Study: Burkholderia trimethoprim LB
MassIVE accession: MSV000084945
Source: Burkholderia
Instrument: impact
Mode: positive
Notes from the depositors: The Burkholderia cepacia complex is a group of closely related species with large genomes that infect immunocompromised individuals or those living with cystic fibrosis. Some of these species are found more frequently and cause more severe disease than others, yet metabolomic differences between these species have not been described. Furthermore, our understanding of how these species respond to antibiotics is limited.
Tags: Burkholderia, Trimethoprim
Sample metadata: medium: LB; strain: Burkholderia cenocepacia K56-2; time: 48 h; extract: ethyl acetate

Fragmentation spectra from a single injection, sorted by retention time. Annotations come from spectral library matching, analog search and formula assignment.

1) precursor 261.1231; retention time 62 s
70.065 [16](C4H8N+ pyrrolinium (proline/pyrrolidine immonium)) 91.054 [5](C7H7+ benzyl/tropylium) 96.044 [2] 98.060 [7](C5H8NO+) 107.049 [51](C7H7O+ hydroxybenzyl) 108.052 [3] 113.071 [8](C5H9N2O+) 119.049 [5](C8H7O+) 136.076 [37](C8H10NO+ tyrosine immonium) 137.078 [4] 147.044 [3](C9H7O2+) 153.066 [2](C7H9N2O2+) 154.074 [15](C7H10N2O2+•) 155.081 [11](C7H11N2O2+) 197.128 [2] 233.129 [5](C13H17N2O2+ loss of CO) 261.123 [100]
ID: [M+H]+, C14H16N2O3, O=C1C(Cc2ccc(O)cc2)N=C(O)C2CCCN12, cyclo(tyrosyl-prolyl) [level 2]

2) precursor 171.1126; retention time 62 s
70.066 [4](C4H8N+) 72.044 [3](C3H6NO+ loss of C5H9NO) 72.081 [23](C4H10N+ loss of C4H5NO2) 86.096 [16](C5H12N+ loss of C3H3NO2) 97.064 [6](C6H9O+ loss of C2H6N2O) 98.097 [18](C6H12N+ loss of C2H3NO2) 99.055 [6](C4H7N2O+ loss of C4H8O) 100.076 [3](C5H10NO+ loss of C3H5NO) 113.107 [16](C6H13N2+ loss of C2H2O2) 114.041 [3] 114.091 [11](C6H12NO+ loss of C2H3NO) 115.053 [4] 124.075 [3](C7H10NO+ loss of CH5NO) 126.091 [24](C7H12NO+ loss of CH3NO) 141.102 [25](C7H13N2O+ loss of CH2O) 141.140 [4] 143.118 [11](C7H15N2O+ loss of CO) 169.077 [8] 169.097 [14] 169.133 [7] 171.113 [100](C8H15N2O2+ (precursor))
ID: Likely formula C8H14N2O2 ([M+H]+, ion C8H15N2O2+).

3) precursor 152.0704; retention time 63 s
92.049 [17](C6H6N+ loss of C2H4O2) 93.034 [8](C6H5O+ loss of C2H5NO) 110.060 [100](C6H8NO+ loss of C2H2O) 111.062 [7] 123.092 [6] 134.060 [3] 135.091 [7] 152.070 [17](C8H10NO2+ (precursor))
ID: Composition C8H10NO2+; not identified further.
